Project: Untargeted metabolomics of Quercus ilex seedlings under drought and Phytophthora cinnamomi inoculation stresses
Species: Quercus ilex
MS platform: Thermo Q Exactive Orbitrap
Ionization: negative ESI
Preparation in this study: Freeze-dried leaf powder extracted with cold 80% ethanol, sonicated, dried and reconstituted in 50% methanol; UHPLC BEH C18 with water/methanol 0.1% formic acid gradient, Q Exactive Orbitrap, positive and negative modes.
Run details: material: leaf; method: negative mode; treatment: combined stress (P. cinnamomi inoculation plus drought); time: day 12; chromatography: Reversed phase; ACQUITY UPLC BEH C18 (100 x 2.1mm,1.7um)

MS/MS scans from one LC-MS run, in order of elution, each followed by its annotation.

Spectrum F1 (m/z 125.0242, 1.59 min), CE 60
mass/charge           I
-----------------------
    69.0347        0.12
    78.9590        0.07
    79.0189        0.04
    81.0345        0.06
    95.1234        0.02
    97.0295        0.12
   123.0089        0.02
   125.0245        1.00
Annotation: Composition C6H5O3-; not identified further. Likely class: Phenols. Confidence 1.00.
Assigned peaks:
- 69.0347 C4H5O- (C2O2 lost)
- 79.0189 C5H3O- (CH2O2 lost)
- 81.0345 C5H5O- (CO2 lost)
- 97.0295 C5H5O2- (CO lost)
- 125.0245 precursor

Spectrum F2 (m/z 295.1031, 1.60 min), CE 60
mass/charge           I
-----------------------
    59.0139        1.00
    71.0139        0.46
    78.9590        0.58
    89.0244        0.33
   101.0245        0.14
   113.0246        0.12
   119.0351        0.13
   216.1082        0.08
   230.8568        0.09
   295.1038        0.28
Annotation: C11H19O9-; most likely C11H20O9 as [M-H]-. No structure assigned. Confidence 0.94.
Assigned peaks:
- 59.0139 C2H3O2-
- 71.0139 C3H3O2-
- 89.0244 C3H5O3-
- 101.0245 C4H5O3-
- 113.0246 C5H5O3-
- 119.0351 C4H7O4-
- 295.1038 precursor

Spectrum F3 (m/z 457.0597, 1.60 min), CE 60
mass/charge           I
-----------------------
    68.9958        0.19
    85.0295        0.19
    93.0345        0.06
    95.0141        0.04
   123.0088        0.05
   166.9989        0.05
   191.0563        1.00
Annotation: Composition C16H16F3O12-; not identified further. Likely class: Organooxygen compounds. Another ion of the same compound would help confirm this. Confidence 0.95.
Assigned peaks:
- 68.9958 CF3-
- 85.0295 C4H5O2-
- 93.0345 C6H5O-
- 191.0563 C7H11O6-

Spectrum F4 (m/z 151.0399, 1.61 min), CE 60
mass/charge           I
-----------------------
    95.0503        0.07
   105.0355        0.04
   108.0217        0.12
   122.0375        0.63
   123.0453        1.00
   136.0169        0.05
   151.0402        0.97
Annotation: Composition C8H7O3-; not identified further. Confidence 1.00.
Assigned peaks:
- 95.0503 C6H7O- (C2O2 lost)
- 105.0355 C7H5O- (CH2O2 lost)
- 108.0217 C6H4O2-•
- 122.0375 C7H6O2-•
- 123.0453 C7H7O2- (CO lost)
- 151.0402 precursor

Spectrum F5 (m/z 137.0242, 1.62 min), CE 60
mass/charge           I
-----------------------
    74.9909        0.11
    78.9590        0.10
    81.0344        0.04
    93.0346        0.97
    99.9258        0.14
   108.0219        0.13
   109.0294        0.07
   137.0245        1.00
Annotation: Composition C7H5O3-; not identified further. Likely class: Benzene and substituted derivatives. Confidence 1.00.
Assigned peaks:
- 81.0344 C5H5O- (C2O2 lost)
- 93.0346 C6H5O- (CO2 lost)
- 108.0219 C6H4O2-•
- 109.0294 C6H5O2- (CO lost)
- 137.0245 precursor

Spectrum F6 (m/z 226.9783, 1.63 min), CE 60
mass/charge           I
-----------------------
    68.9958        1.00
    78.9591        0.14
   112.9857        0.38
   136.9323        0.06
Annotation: Composition C4HF6O4-; not identified further. Likely class: Carboxylic acids and derivatives. Confidence 0.98.
Assigned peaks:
- 68.9958 CF3-
- 112.9857 C2F3O2-

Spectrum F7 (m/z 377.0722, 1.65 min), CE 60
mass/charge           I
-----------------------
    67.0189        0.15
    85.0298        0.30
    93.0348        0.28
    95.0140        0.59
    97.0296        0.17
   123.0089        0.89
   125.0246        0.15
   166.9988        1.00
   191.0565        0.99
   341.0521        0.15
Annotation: Composition C14H17O12-; not identified further. Confidence 0.92.
Assigned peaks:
- 67.0189 C4H3O-
- 85.0298 C4H5O2-
- 93.0348 C6H5O-
- 95.0140 C5H3O2-
- 97.0296 C5H5O2-
- 125.0246 C6H5O3-
- 191.0565 C7H11O6-
- 341.0521 C14H13O10- (2 H2O lost)

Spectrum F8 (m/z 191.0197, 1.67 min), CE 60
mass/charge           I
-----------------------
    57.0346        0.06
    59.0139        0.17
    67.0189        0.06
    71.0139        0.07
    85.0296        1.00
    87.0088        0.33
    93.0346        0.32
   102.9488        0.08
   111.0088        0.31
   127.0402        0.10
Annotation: C6H8O7, [M-H]-: Citric acid or an isomer (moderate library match). O=C(O)CC(O)(CC(=O)O)C(=O)O. Belongs to Organic acids and derivatives > Carboxylic acids and derivatives.
Assigned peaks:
- 57.0346 C3H5O-
- 59.0139 C2H3O2-
- 67.0189 C4H3O-
- 85.0296 C4H5O2-
- 87.0088 C3H3O3-
- 111.0088 C5H3O3- (CH4O4 lost)

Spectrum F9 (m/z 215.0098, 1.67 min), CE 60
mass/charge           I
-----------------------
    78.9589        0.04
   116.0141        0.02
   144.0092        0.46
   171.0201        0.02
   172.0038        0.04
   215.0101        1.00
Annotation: C10H3N2O4-; most likely C10H4N2O4 as [M-H]-. No structure assigned. Confidence 0.99.
Chance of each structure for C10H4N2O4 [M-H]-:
- pyrrolo[3,4-f]isoindole-1,3,5,7-tetrone, O=c1[nH]c(=O)c2cc3c(=O)[nH]c(=O)c3cc12 0.49
- pyrrolo[3,4-e]isoindole-1,3,6,8-tetrone, O=c1[nH]c(=O)c2c1ccc1c(=O)[nH]c(=O)c12 0.11
- 3,5-diiminofuro[3,4-f][2]benzofuran-1,7-dione, N=c1oc(=O)c2cc3c(=O)oc(=N)c3cc12 0.04
- other 0.36

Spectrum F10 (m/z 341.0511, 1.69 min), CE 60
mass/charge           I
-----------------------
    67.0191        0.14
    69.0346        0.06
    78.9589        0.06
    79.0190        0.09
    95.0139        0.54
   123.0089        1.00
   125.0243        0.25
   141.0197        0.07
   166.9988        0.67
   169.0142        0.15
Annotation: Tentative composition C14H13O10-. Confidence 0.81.
Assigned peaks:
- 67.0191 C4H3O-
- 69.0346 C4H5O-
- 79.0190 C5H3O-
- 95.0139 C5H3O2-
- 125.0243 C6H5O3-
- 141.0197 C6H5O4-
- 169.0142 C7H5O5-

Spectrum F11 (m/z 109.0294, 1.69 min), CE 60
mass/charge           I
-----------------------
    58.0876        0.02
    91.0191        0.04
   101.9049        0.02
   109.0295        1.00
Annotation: C6H5O2-; most likely C6H6O2 as [M-H]-. No structure assigned. Confidence 0.96.
Chance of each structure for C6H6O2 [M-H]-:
- Catechol, Oc1ccccc1O 0.36
- other 0.64

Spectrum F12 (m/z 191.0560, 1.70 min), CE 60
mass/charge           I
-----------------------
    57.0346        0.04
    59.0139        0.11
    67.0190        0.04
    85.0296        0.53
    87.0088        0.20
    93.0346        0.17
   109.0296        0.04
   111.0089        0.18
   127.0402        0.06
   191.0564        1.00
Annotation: Level 2: Quinic acid | C7H12O6 | [M-H]- | C1C(O)C(O)C(O)CC1(O)C(=O)O. Belongs to Organooxygen compounds. Co-elutes with F7, which gives this ion as a fragment: possibly formed in the source.
Assigned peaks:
- 57.0346 C3H5O-
- 59.0139 C2H3O2- acetate or sugar cross-ring ion
- 67.0190 C4H3O-
- 85.0296 C4H5O2-
- 87.0088 C3H3O3-
- 93.0346 C6H5O- (CH6O5 lost)
- 109.0296 C6H5O2- (CH6O4 lost)
- 127.0402 C6H7O3- (CH2O2 + H2O lost)
- 191.0564 precursor

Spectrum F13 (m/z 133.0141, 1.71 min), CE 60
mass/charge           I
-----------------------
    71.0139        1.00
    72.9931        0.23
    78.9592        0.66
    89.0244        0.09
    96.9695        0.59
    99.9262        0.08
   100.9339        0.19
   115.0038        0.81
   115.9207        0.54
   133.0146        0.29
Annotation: Composition C4H5O5-; not identified further. Confidence 1.00.
Assigned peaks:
- 71.0139 C3H3O2- (CH2O3 lost)
- 72.9931 C2HO3- (C2H4O2 lost)
- 89.0244 C3H5O3- (CO2 lost)
- 115.0038 C4H3O4- (H2O lost)
- 133.0146 precursor

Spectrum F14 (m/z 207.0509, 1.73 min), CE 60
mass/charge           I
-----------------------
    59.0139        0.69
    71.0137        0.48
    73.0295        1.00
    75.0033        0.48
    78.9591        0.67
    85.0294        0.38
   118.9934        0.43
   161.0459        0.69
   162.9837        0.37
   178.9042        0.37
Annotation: Composition C7H11O7-; not identified further. Confidence 1.00.
Assigned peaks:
- 59.0139 C2H3O2-
- 71.0137 C3H3O2-
- 73.0295 C3H5O2-
- 85.0294 C4H5O2-
- 161.0459 C6H9O5- (CH2O2 lost)

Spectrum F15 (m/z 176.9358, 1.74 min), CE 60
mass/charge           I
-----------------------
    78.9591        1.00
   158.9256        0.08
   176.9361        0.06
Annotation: Not annotated.

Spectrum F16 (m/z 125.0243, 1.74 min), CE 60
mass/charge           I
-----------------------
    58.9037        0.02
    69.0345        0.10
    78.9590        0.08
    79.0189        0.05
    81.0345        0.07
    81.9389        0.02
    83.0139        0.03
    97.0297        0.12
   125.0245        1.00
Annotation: Composition C6H5O3-; not identified further. Likely class: Phenols. Confidence 1.00.
Assigned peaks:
- 69.0345 C4H5O- (C2O2 lost)
- 79.0189 C5H3O- (CH2O2 lost)
- 81.0345 C5H5O- (CO2 lost)
- 83.0139 C4H3O2- (C2H2O lost)
- 97.0297 C5H5O2- (CO lost)
- 125.0245 precursor

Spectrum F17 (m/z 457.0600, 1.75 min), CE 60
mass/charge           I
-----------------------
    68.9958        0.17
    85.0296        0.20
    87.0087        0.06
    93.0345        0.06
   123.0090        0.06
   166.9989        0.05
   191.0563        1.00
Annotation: Composition C16H16F3O12-; not identified further. Likely class: Organooxygen compounds. Another ion of the same compound would help confirm this. Confidence 0.98.
Assigned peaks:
- 68.9958 CF3-
- 85.0296 C4H5O2-
- 87.0087 C3H3O3-
- 93.0345 C6H5O-
- 191.0563 C7H11O6-

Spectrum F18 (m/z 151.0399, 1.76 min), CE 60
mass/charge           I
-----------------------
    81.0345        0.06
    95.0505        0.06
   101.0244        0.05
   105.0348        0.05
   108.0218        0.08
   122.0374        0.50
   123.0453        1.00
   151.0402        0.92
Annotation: Composition C8H7O3-; not identified further. Confidence 1.00.
Assigned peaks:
- 81.0345 C5H5O- (C3H2O2 lost)
- 95.0505 C6H7O- (C2O2 lost)
- 101.0244 C4H5O3- (C4H2 lost)
- 105.0348 C7H5O- (CH2O2 lost)
- 122.0374 C7H6O2-•
- 123.0453 C7H7O2- (CO lost)
- 151.0402 precursor

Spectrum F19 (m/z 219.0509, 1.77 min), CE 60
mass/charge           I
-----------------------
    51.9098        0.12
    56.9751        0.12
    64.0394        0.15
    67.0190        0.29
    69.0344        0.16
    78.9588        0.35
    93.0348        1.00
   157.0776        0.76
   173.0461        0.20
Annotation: Composition C8H11O7-; not identified further. Confidence 0.99.
Assigned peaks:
- 67.0190 C4H3O-
- 69.0344 C4H5O-
- 93.0348 C6H5O-
- 173.0461 C7H9O5- (CH2O2 lost)

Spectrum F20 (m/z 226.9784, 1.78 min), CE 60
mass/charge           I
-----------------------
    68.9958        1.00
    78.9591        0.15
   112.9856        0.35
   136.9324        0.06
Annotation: Composition C4HF6O4-; not identified further. Likely class: Carboxylic acids and derivatives. Confidence 0.98.
Assigned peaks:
- 68.9958 CF3-
- 112.9856 C2F3O2-

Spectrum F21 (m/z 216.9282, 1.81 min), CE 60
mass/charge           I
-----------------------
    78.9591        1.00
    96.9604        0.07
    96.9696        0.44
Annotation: Unassigned.

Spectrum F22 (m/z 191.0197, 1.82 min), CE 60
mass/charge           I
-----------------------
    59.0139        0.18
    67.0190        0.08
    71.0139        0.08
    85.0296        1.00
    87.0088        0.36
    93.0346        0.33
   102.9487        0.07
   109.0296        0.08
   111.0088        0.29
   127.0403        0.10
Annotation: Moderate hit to Citric acid, C(=O)(O)CC(O)(CC(=O)O)C(=O)O; C6H8O7 as [M-H]-. The formula is firmer than the structure. Compound class: Organic acids and derivatives > Carboxylic acids and derivatives.
Assigned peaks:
- 59.0139 C2H3O2-
- 67.0190 C4H3O-
- 85.0296 C4H5O2-
- 87.0088 C3H3O3-
- 111.0088 C5H3O3- (CH4O4 lost)

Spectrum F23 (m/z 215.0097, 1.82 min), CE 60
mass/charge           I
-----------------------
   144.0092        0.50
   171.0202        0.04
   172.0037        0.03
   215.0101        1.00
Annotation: C10H3N2O4-; most likely C10H4N2O4 as [M-H]-. No structure assigned. Confidence 0.99.
Chance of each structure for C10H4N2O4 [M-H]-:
- pyrrolo[3,4-f]isoindole-1,3,5,7-tetrone, O=c1[nH]c(=O)c2cc3c(=O)[nH]c(=O)c3cc12 0.49
- pyrrolo[3,4-e]isoindole-1,3,6,8-tetrone, O=c1[nH]c(=O)c2c1ccc1c(=O)[nH]c(=O)c12 0.11
- 3,5-diiminofuro[3,4-f][2]benzofuran-1,7-dione, N=c1oc(=O)c2cc3c(=O)oc(=N)c3cc12 0.04
- other 0.36

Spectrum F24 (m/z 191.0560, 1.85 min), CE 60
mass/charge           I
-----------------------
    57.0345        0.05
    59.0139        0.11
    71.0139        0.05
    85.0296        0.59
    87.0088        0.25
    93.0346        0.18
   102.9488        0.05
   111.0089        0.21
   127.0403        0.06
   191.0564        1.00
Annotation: Quinic acid, C7H12O6, [M-H]-, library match (level 2). SMILES C1C(O)C(O)C(O)CC1(O)C(=O)O. Compound class: Organic oxygen compounds > Organooxygen compounds.
Assigned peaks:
- 57.0345 C3H5O-
- 59.0139 C2H3O2- acetate or sugar cross-ring ion
- 71.0139 C3H3O2-
- 85.0296 C4H5O2-
- 87.0088 C3H3O3-
- 93.0346 C6H5O- (CH6O5 lost)
- 127.0403 C6H7O3- (CH2O2 + H2O lost)
- 191.0564 precursor

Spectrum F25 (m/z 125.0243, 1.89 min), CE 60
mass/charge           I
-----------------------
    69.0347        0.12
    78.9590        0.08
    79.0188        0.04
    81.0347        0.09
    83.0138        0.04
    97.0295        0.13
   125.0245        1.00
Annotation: Composition C6H5O3-; not identified further. Likely class: Phenols. Confidence 1.00.
Assigned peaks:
- 69.0347 C4H5O- (C2O2 lost)
- 79.0188 C5H3O- (CH2O2 lost)
- 81.0347 C5H5O- (CO2 lost)
- 83.0138 C4H3O2- (C2H2O lost)
- 97.0295 C5H5O2- (CO lost)
- 125.0245 precursor

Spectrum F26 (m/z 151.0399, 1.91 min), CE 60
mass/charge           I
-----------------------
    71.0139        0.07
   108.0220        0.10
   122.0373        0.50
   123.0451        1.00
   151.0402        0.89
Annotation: Composition C8H7O3-; not identified further. Confidence 1.00.
Assigned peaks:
- 71.0139 C3H3O2- (C5H4O lost)
- 122.0373 C7H6O2-•
- 123.0451 C7H7O2- (CO lost)
- 151.0402 precursor

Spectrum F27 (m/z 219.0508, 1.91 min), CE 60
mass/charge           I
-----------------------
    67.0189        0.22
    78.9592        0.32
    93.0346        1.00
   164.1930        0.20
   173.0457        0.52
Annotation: Composition C8H11O7-; not identified further. Confidence 0.99.
Assigned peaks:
- 67.0189 C4H3O-
- 93.0346 C6H5O-
- 173.0457 C7H9O5- (CH2O2 lost)

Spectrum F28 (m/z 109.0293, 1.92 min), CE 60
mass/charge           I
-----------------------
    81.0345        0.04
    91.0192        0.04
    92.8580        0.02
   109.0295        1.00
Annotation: C6H5O2-; most likely C6H6O2 as [M-H]-. No structure assigned. Confidence 0.94.
Assigned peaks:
- 81.0345 C5H5O- (CO lost)
- 109.0295 precursor
Chance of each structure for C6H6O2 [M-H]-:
- Hydroquinone, Oc1ccc(O)cc1 0.36
- 2,4-Hexadienedial, O=CC=CC=CC=O 0.04
- Catechol, Oc1ccccc1O 0.04
- other 0.56

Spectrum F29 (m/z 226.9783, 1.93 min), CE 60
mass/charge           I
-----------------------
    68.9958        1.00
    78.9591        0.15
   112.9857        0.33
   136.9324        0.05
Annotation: Composition C4HF6O4-; not identified further. Likely class: Carboxylic acids and derivatives. Confidence 0.98.
Assigned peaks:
- 68.9958 CF3-
- 112.9857 C2F3O2-

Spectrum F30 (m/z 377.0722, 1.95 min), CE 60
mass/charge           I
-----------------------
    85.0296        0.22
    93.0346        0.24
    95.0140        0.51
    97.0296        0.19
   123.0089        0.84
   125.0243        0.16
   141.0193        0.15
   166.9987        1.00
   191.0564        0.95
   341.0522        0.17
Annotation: C14H17O12-; most likely C14H18O12 as [M-H]-. No structure assigned. Confidence 0.88.
Assigned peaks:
- 85.0296 C4H5O2-
- 93.0346 C6H5O-
- 95.0140 C5H3O2-
- 97.0296 C5H5O2-
- 125.0243 C6H5O3-
- 141.0193 C6H5O4-
- 191.0564 C7H11O6-
- 341.0522 C14H13O10- (2 H2O lost)

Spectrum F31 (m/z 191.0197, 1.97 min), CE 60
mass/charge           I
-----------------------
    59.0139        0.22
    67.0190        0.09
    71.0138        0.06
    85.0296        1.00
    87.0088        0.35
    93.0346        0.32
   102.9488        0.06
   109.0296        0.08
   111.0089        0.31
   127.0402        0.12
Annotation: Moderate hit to Citric acid, O=C(O)CC(O)(CC(=O)O)C(=O)O; C6H8O7 as [M-H]-. The formula is firmer than the structure. Class: Carboxylic acids and derivatives.
Assigned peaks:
- 59.0139 C2H3O2-
- 67.0190 C4H3O-
- 85.0296 C4H5O2-
- 87.0088 C3H3O3-
- 111.0089 C5H3O3- (CH4O4 lost)

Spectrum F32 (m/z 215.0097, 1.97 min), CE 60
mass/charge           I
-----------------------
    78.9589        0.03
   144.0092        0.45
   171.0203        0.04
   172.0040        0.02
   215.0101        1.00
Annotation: C10H3N2O4-; most likely C10H4N2O4 as [M-H]-. No structure assigned. Confidence 0.99.
Chance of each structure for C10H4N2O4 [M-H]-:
- pyrrolo[3,4-f]isoindole-1,3,5,7-tetrone, O=c1[nH]c(=O)c2cc3c(=O)[nH]c(=O)c3cc12 0.49
- pyrrolo[3,4-e]isoindole-1,3,6,8-tetrone, O=c1[nH]c(=O)c2c1ccc1c(=O)[nH]c(=O)c12 0.11
- 3,5-diiminofuro[3,4-f][2]benzofuran-1,7-dione, N=c1oc(=O)c2cc3c(=O)oc(=N)c3cc12 0.04
- other 0.36

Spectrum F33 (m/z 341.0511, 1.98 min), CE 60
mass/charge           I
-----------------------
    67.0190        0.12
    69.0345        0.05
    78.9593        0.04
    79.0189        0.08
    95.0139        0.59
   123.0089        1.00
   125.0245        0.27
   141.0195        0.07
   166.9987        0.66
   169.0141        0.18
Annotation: Tentative composition C14H13O10-. Confidence 0.81.
Assigned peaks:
- 67.0190 C4H3O-
- 69.0345 C4H5O-
- 79.0189 C5H3O-
- 95.0139 C5H3O2-
- 125.0245 C6H5O3-
- 141.0195 C6H5O4-
- 169.0141 C7H5O5-

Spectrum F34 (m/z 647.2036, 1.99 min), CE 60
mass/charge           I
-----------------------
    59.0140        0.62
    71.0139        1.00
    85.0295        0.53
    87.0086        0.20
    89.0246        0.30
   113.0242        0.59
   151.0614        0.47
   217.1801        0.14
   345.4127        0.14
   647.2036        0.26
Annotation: C24H39O20-; most likely C24H40O20 as [M-H]-. No structure assigned. Confidence 0.94.
Assigned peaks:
- 59.0140 C2H3O2-
- 71.0139 C3H3O2-
- 85.0295 C4H5O2-
- 87.0086 C3H3O3-
- 89.0246 C3H5O3-
- 113.0242 C5H5O3-
- 151.0614 C5H11O5-
- 217.1801 C12H25O3-
- 647.2036 precursor

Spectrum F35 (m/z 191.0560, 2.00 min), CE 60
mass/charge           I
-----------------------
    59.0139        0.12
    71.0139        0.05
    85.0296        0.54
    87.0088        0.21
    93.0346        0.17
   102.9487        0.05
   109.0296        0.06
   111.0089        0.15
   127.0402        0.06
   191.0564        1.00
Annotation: Quinic acid, C7H12O6, [M-H]-, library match (level 2). SMILES O=C(O)C1(O)CC(O)C(O)C(O)C1. (Organic oxygen compounds / Organooxygen compounds) Possibly an in-source product of F30.
Assigned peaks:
- 59.0139 C2H3O2- acetate or sugar cross-ring ion
- 71.0139 C3H3O2-
- 85.0296 C4H5O2-
- 87.0088 C3H3O3-
- 93.0346 C6H5O- (CH6O5 lost)
- 109.0296 C6H5O2- (CH6O4 lost)
- 127.0402 C6H7O3- (CH2O2 + H2O lost)
- 191.0564 precursor

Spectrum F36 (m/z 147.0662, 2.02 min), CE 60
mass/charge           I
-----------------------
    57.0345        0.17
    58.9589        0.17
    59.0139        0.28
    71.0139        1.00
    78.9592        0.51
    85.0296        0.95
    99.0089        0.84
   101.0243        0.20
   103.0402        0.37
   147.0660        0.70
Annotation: Composition C6H11O4-; not identified further. Confidence 1.00.
Assigned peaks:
- 57.0345 C3H5O- (C3H6O3 lost)
- 59.0139 C2H3O2- (C4H8O2 lost)
- 71.0139 C3H3O2- (C3H8O2 lost)
- 85.0296 C4H5O2- (C2H6O2 lost)
- 99.0089 C4H3O3- (C2H8O lost)
- 101.0243 C4H5O3- (C2H6O lost)
- 103.0402 C4H7O3- (C2H4O lost)
- 147.0660 precursor

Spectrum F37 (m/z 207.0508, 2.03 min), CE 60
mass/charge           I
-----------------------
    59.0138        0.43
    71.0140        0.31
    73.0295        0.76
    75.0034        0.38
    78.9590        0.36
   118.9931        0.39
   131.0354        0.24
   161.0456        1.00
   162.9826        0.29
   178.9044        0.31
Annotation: Composition C7H11O7-; not identified further. Confidence 1.00.
Assigned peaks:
- 59.0138 C2H3O2-
- 71.0140 C3H3O2-
- 73.0295 C3H5O2-
- 131.0354 C5H7O4- (C2H4O3 lost)
- 161.0456 C6H9O5- (CH2O2 lost)

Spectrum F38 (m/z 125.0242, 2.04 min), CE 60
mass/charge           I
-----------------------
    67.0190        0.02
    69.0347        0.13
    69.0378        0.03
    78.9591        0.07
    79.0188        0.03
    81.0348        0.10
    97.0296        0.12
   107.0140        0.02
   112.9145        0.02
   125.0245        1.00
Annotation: Tentative: Pyrogallol (C6H6O3, [M-H]-), Oc1cccc(O)c1O, or a close isomer. Belongs to Benzenoids > Phenols. Co-elutes with F33, which gives this ion as a fragment: possibly formed in the source.
Assigned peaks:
- 69.0347 C4H5O- (C2O2 lost)
- 79.0188 C5H3O- (CH2O2 lost)
- 81.0348 C5H5O- (CO2 lost)
- 97.0296 C5H5O2- (CO lost)
- 125.0245 precursor
